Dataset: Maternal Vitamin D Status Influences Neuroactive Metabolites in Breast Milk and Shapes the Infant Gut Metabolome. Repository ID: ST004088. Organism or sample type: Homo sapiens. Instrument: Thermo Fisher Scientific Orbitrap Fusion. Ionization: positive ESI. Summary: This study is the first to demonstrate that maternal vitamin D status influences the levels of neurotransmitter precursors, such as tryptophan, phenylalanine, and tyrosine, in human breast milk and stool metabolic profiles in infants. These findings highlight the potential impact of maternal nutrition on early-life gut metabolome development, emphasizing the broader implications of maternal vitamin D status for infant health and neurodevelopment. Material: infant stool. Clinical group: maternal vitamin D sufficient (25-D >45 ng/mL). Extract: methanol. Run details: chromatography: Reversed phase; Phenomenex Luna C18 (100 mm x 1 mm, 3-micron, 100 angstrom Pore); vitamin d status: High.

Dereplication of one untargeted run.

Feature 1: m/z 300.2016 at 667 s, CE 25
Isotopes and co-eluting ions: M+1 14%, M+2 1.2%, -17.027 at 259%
70.0386: 3%, 89.0597: 97% <C4H9O2+ from *CCOCCO>, 93.0077: 3%, 127.0102: 3%, 133.0859: 77% <C6H13O3+ from *CCOCCOCCO>, 160.2101: 4%, 177.1121: 20%, 202.0777: 10%
283.1752: 100% <C12H27O7+ loss of NH3>, 284.1786: 12%, 290.2992: 4%
What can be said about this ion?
Hexaethylene glycol, OCCOCCOCCOCCOCCOCCO; C12H26O7, [M+NH4]+. No standard was run. Likely class: Organooxygen compounds. Confidence 0.93.
Structure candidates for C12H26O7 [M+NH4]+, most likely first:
  93% Hexaethylene glycol, OCCOCCOCCOCCOCCOCCO
  7% other

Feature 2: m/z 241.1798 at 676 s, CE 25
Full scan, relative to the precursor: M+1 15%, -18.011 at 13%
55.0543: 49% <C4H7+>, 57.0699: 33% <C4H9+>, 71.0857: 36% <C5H11+>, 101.0596: 100% <C5H9O2+>, 111.0442: 41% <C6H7O2+>, 129.0547: 33% <C6H9O3+>, 130.0872: 26%, 166.9656: 30%
174.9104: 25%, 202.0777: 87%, 212.8488: 27%, 214.1192: 30%
What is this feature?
Composition C14H25O3+; not identified further. Confidence 0.99.

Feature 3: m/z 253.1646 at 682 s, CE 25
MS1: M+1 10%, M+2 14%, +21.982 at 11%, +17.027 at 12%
60.9255: 17%, 76.9838: 20%, 79.0965: 19%, 89.0597: 100% <C4H9O2+>, 133.0860: 35% <C6H13O3+>, 141.0483: 17%, 202.0777: 58%
What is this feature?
C11H25O6+; most likely C11H24O6 as [M+H]+. No structure assigned. Likely class: Organooxygen compounds. Confidence 0.95.

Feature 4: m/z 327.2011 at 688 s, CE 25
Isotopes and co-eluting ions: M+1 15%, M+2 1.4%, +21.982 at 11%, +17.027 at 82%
87.0441: 3%, 89.0597: 100% <C4H9O2+>, 90.0630: 2%, 98.9840: 23%, 103.0389: 6% <C4H7O3+>, 133.0858: 86% <C6H13O3+>, 134.0893: 3%, 174.9921: 5%
177.1120: 20% <C8H17O4+>, 202.0777: 4%, 221.1382: 4%, 239.1488: 3%, 265.1279: 3%, 283.1752: 6% <C12H27O7+ loss of C2H4O>, 327.2017: 36% <C14H31O8+ (precursor)>
Best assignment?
Composition C14H31O8+; not identified further. Likely class: Organooxygen compounds. Confidence 1.00.

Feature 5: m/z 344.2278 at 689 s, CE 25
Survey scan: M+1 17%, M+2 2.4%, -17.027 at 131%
89.0599: 75% <C4H9O2+ from *CCOCCO>, 133.0860: 71% <C6H13O3+ from *CCOCCOCCO>, 134.0894: 5%, 177.1122: 20% <C8H17O4+ from *CCOCCOCCOCCO>, 202.0777: 5%, 221.1392: 3%, 239.1490: 4% <C10H23O6+ from *OCCOCCOCCOCCOCCO>, 283.1750: 7% <C12H27O7+ from *OCCOCCOCCOCCOCCOCCO>
327.1779: 3%, 327.2012: 100% <C14H31O8+ loss of NH3>, 328.2046: 9%
Identity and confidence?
heptaethylene glycol, OCCOCCOCCOCCOCCOCCOCCO; C14H30O8, [M+NH4]+. No standard was run. Likely class: Organooxygen compounds. Confidence 0.95.
Structure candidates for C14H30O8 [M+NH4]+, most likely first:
  95% heptaethylene glycol, OCCOCCOCCOCCOCCOCCOCCO
  5% other

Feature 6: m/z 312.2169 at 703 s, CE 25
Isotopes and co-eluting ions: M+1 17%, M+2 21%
60.0810: 10% <C3H10N+>, 63.0691: 3%, 70.0386: 3%, 71.8960: 3%, 81.0700: 4% <C6H9+>, 85.0286: 71% <C4H5O2+>, 91.0544: 42% <C7H7+>, 109.1014: 8% <C8H13+>
129.0694: 3%, 133.1013: 4% <C10H13+>, 149.0234: 26% <C8H5O3+>, 150.9373: 5%, 202.0777: 9%, 253.1437: 6% <C14H21O4+ loss of C3H9N>, 312.2168: 100% <C17H30NO4+ (precursor)>
Best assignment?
Level 3: CAR 10:2 | C17H29NO4 | [M+H]+.

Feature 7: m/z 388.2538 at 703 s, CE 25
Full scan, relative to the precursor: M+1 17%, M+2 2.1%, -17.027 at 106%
87.0441: 3%, 89.0598: 76% <C4H9O2+ from *CCOCCO>, 90.0632: 2%, 101.0596: 4%, 111.0440: 7% <C6H7O2+>, 129.0546: 18% <C6H9O3+>, 131.0702: 2%, 133.0859: 79% <C6H13O3+ from *CCOCCOCCO>
134.0892: 3%, 147.0651: 17% <C6H11O4+>, 177.1121: 25% <C8H17O4+ from *CCOCCOCCOCCO>, 202.0777: 3%, 221.1382: 3%, 259.1899: 4%, 283.1749: 6% <C12H27O7+ from *OCCOCCOCCOCCOCCOCCO>, 327.2016: 4% <C14H31O8+ from *OCCOCCOCCOCCOCCOCCOCCO>
371.2275: 100% <C16H35O9+ loss of NH3>, 372.2310: 11%, 388.2543: 9% <C16H38NO9+ (precursor)>
Which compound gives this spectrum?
Octaethylene glycol, OCCOCCOCCOCCOCCOCCOCCOCCO; C16H34O9, [M+NH4]+. No standard was run. Likely class: Organooxygen compounds. Confidence 0.90.
Structure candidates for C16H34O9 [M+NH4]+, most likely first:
  90% Octaethylene glycol, OCCOCCOCCOCCOCCOCCOCCOCCO
  10% other

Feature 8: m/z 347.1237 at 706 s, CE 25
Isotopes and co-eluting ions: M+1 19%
138.0548: 7% <C7H8NO2+>, 164.0707: 12% <C9H10NO2+>, 166.0500: 9% <C8H8NO3+>, 171.0141: 8%, 182.0809: 11% <C9H12NO3+>, 202.0777: 11%, 208.0604: 25% <C10H10NO4+>, 226.0864: 17% <C14H12NO2+>
229.1436: 11%, 239.1132: 6%, 240.1016: 13% <C15H14NO2+>, 241.0974: 13% <C14H13N2O2+>, 242.0999: 6%, 256.0969: 16% <C15H14NO3+ loss of C2H5NO3>, 268.0965: 12% <C16H14NO3+ loss of CH5NO3>, 284.0917: 42% <C16H14NO4+ loss of CH5NO2>
285.0946: 7%, 286.1069: 9% <C16H16NO4+ loss of CH3NO2>, 287.1031: 17% <C15H15N2O4+ loss of C2H4O2>, 288.1061: 11%, 301.1183: 22% <C16H17N2O4+ loss of CH2O2>, 302.1022: 7% <C16H16NO5+ loss of CH3NO>, 302.1206: 7%, 307.2118: 10%
312.0869: 10% <C17H14NO5+ loss of H2O + NH3>, 319.1277: 8% <C16H19N2O5+ loss of CO>, 330.0970: 21% <C17H16NO6+ loss of NH3>, 347.1238: 100% <C17H19N2O6+ (precursor)>
Which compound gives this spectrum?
Best ion formula, uncertain: C17H19N2O6+. Confidence 0.84.

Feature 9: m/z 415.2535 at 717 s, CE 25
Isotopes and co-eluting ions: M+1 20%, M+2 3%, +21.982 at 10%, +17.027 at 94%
87.0441: 5% <C4H7O2+>, 89.0597: 100% <C4H9O2+ from *CCOCCO>, 90.0630: 4%, 131.0702: 4% <C6H11O3+>, 133.0858: 91% <C6H13O3+ from *CCOCCOCCO>, 134.0893: 4%, 177.1121: 27% <C8H17O4+ from *CCOCCOCCOCCO>, 202.0777: 4%
221.1382: 6% <C10H21O5+ from *CCOCCOCCOCCOCCO>, 239.1487: 2% <C10H23O6+ from *OCCOCCOCCOCCOCCO>, 283.1748: 3% <C12H27O7+ from *OCCOCCOCCOCCOCCOCCO>, 309.1913: 2% <C14H29O7+ from *CCOCCOCCOCCOCCOCCOCCO>, 327.2020: 4% <C14H31O8+ from *OCCOCCOCCOCCOCCOCCOCCO>, 371.2277: 6% <C16H35O9+ loss of C2H4O>, 415.2542: 32% <C18H39O10+ (precursor)>
Annotation?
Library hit: Nonaethylene glycol; C18H38O10; [M+H]+; OCCOCCOCCOCCOCCOCCOCCOCCOCCO. (Organooxygen compounds)

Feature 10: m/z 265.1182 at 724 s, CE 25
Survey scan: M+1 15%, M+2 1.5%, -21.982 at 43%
83.0083: 2%, 83.0604: 3% <C4H7N2+>, 84.0444: 17% <C4H6NO+>, 91.0543: 12% <C7H7+ benzyl/tropylium>, 119.0372: 2%, 129.0660: 9% <C5H9N2O2+>, 130.0499: 100% <C5H8NO3+ from *C(CCC(N)=O)C(=O)O>, 131.0529: 3%
136.0758: 11% <C8H10NO+ from *NC(=O)Cc1ccccc1>, 147.0763: 12% <C5H11N2O3+ from *NC(CCC(N)=O)C(=O)O>, 202.0777: 8%, 223.0632: 3%, 225.0432: 10%, 226.0435: 4%, 247.1072: 4% <C13H15N2O3+ loss of H2O>, 265.1192: 4% <C13H17N2O4+ (precursor)>
Annotation?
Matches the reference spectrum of Phenylacetylglutamine. Formula C13H16N2O4, ion [M+H]+, structure NC(=O)CCC(NC(=O)Cc1ccccc1)C(=O)O.

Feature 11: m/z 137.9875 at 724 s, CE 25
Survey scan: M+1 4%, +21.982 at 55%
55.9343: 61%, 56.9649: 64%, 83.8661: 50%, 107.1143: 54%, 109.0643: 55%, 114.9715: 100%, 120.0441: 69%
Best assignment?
No confident match or formula.

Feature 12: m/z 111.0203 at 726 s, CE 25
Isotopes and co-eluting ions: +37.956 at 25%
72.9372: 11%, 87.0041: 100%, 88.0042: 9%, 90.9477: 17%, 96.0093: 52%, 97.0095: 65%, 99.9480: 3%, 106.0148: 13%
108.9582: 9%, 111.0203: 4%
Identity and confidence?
No confident match or formula.

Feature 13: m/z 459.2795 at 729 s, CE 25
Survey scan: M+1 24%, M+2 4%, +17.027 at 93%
87.0441: 5% <C4H7O2+>, 88.0758: 2%, 89.0597: 88% <C4H9O2+>, 90.0632: 3%, 131.0702: 4% <C6H11O3+>, 133.0858: 100% <C6H13O3+>, 134.0892: 5%, 175.0965: 2% <C8H15O4+>
177.1121: 29% <C8H17O4+>, 178.1156: 2%, 202.0777: 4%, 221.1385: 5% <C10H21O5+>, 283.1750: 4% <C12H27O7+>, 327.2008: 2% <C14H31O8+>, 371.2276: 3% <C16H35O9+ loss of C4H8O2>, 415.2549: 5% <C18H39O10+ loss of C2H4O>
459.2805: 16% <C20H43O11+ (precursor)>
Annotation?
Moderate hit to decaethylene glycol, OCCOCCOCCOCCOCCOCCOCCOCCOCCOCCO; C20H42O11 as [M+H]+. The formula is firmer than the structure. Compound class: Organooxygen compounds.

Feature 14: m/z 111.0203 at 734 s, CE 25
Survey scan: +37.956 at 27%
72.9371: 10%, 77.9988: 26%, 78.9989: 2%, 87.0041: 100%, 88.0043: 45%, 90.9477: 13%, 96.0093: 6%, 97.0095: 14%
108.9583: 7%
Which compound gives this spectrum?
Not annotated.

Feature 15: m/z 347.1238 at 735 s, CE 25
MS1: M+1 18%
72.9838: 6%, 138.0551: 9% <C7H8NO2+>, 150.9127: 5%, 150.9241: 6%, 150.9324: 7%, 164.0706: 9% <C9H10NO2+>, 166.0493: 11% <C8H8NO3+>, 202.0777: 17%
268.0974: 8% <C16H14NO3+ loss of CH5NO3>, 269.0917: 6% <C15H13N2O3+ loss of C2H6O3>, 269.1889: 6%, 287.1034: 11% <C15H15N2O4+ loss of C2H4O2>, 301.1189: 16% <C16H17N2O4+ loss of CH2O2>, 329.1137: 6% <C17H17N2O5+ loss of H2O>, 347.1240: 100% <C17H19N2O6+ (precursor)>
Identity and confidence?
Best ion formula, uncertain: C17H19N2O6+. Confidence 0.83.

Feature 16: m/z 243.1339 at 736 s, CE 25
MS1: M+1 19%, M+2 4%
61.8973: 11%, 84.0444: 62% <C4H6NO+>, 86.0964: 52% <C5H12N+>, 114.0910: 12% <C6H12NO+>, 129.0657: 21% <C5H9N2O2+>, 130.0499: 100% <C5H8NO3+>, 131.9925: 14%, 132.1018: 47% <C6H14NO2+>
135.0474: 14%, 147.0760: 23% <C5H11N2O3+ loss of C6H8O>, 156.1649: 15%, 178.9596: 18%, 191.8950: 11%, 197.1286: 38% <C10H17N2O2+ loss of CH2O2>, 202.0777: 37%, 219.9661: 29%
243.1337: 15% <C11H19N2O4+ (precursor)>
Annotation?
Composition C11H19N2O4+; not identified further. Likely class: Carboxylic acids and derivatives. Confidence 1.00.

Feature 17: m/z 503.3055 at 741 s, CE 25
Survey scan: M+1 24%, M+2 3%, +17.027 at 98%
87.0441: 8% <C4H7O2+>, 89.0597: 91% <C4H9O2+ from *CCOCCO>, 107.0704: 3% <C4H11O3+ from *OCCOCCO>, 131.0703: 5% <C6H11O3+>, 133.0858: 100% <C6H13O3+ from *CCOCCOCCO>, 134.0892: 3%, 175.0964: 3% <C8H15O4+>, 177.1122: 36% <C8H17O4+ from *CCOCCOCCOCCO>
178.1158: 3%, 202.0777: 7%, 221.1382: 9% <C10H21O5+ from *CCOCCOCCOCCOCCO>, 283.1751: 5% <C12H27O7+ from *OCCOCCOCCOCCOCCOCCO>, 309.1912: 4%, 327.2001: 4% <C14H31O8+ from *OCCOCCOCCOCCOCCOCCOCCO>, 370.8774: 2%, 375.2126: 2%
385.3478: 2%, 416.2593: 2%, 459.2803: 7% <C20H43O11+ loss of C2H4O>, 463.4756: 2%, 503.3073: 48% <C22H47O12+ (precursor)>
What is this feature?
C22H46O12, seen as [M+H]+. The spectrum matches undecaethylene glycol, OCCOCCOCCOCCOCCOCCOCCOCCOCCOCCOCCO (MSI level 2). Compound class: Organic oxygen compounds > Organooxygen compounds.

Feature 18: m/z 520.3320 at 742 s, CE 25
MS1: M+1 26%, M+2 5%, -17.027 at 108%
87.0443: 5% <C4H7O2+>, 89.0597: 86% <C4H9O2+>, 131.0701: 5% <C6H11O3+>, 133.0858: 100% <C6H13O3+>, 134.0894: 5%, 148.1954: 3%, 149.0449: 3%, 150.9350: 6%
175.0960: 3% <C8H15O4+>, 177.1120: 35% <C8H17O4+>, 200.9705: 3%, 202.0777: 9%, 219.7520: 3%, 221.1386: 7% <C10H21O5+>, 223.0638: 8%, 265.1653: 3%
280.7304: 3%, 299.0621: 14%, 300.0641: 6%, 309.1893: 3%, 317.8071: 3%, 354.0362: 3%, 362.9798: 3%, 404.7782: 3%
459.2822: 3%, 500.9699: 3%, 503.3067: 13% <C22H47O12+ loss of NH3>, 520.3334: 7% <C22H50NO12+ (precursor)>
Best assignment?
[M+NH4]+ of C22H46O12. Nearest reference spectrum undecaethylene glycol, OCCOCCOCCOCCOCCOCCOCCOCCOCCOCCOCCO; the fit is partial, so an isomer is as likely.

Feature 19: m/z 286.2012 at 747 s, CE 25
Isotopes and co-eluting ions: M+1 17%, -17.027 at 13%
60.0809: 14% <C3H10N+>, 85.0284: 84% <C4H5O2+>, 97.1014: 9% <C7H13+>, 112.8502: 7%, 177.0670: 20%, 202.0777: 26%, 216.1279: 10%, 227.1286: 18% <C12H19O4+ loss of C3H9N>
286.2015: 100% <C15H28NO4+ (precursor)>
Which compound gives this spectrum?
Level 3: CAR 8:1 | C15H27NO4 | [M+H]+. The chain is known only by its carbons and double bonds.

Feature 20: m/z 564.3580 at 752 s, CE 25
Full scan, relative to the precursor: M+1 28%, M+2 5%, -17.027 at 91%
73.9415: 3%, 83.0964: 3%, 87.0442: 7% <C4H7O2+>, 89.0597: 86% <C4H9O2+>, 131.0703: 6% <C6H11O3+>, 133.0858: 100% <C6H13O3+>, 134.0890: 6%, 135.1727: 4%
177.1122: 35% <C8H17O4+>, 177.8336: 4%, 202.0777: 12%, 221.1385: 11% <C10H21O5+>, 388.8074: 4%, 397.2429: 4%, 403.9624: 3%, 431.1837: 3%
547.3335: 70% <C24H51O13+ loss of NH3>, 548.3365: 25%, 564.3599: 72% <C24H54NO13+ (precursor)>
Best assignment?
Level 3: C24H50O13 | [M+NH4]+ | dodecaethylene glycol or isomer | OCCOCCOCCOCCOCCOCCOCCOCCOCCOCCOCCOCCO. Belongs to Organic oxygen compounds > Organooxygen compounds.

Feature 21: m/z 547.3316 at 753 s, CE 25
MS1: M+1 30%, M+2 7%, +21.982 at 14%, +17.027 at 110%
74.0633: 4%, 87.0440: 10% <C4H7O2+>, 89.0597: 93% <C4H9O2+>, 131.0702: 4% <C6H11O3+>, 133.0859: 100% <C6H13O3+>, 134.0896: 3%, 175.0966: 5% <C8H15O4+>, 177.1119: 38% <C8H17O4+>
202.0777: 10%, 221.1385: 7% <C10H21O5+>, 283.1757: 6% <C12H27O7+>, 309.1913: 6% <C14H29O7+>, 327.2020: 4%, 330.7386: 4%, 345.7986: 3%, 440.0249: 3%
503.3070: 6% <C22H47O12+ loss of C2H4O>, 547.3332: 48% <C24H51O13+ (precursor)>
Identity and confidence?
Composition C24H51O13+; not identified further. Likely class: Organooxygen compounds. Confidence 0.99.

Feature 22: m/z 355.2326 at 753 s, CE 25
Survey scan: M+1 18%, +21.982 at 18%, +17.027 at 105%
89.0597: 88% <C4H9O2+>, 133.0859: 100% <C6H13O3+>, 150.9296: 15%, 177.1119: 20% <C8H17O4+>, 202.0777: 46%, 292.9207: 18%, 308.9001: 19%, 329.0879: 14%
355.2312: 24% <C16H35O8+ (precursor)>
Best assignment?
C16H35O8+; most likely C16H34O8 as [M+H]+. No structure assigned. Confidence 0.92.
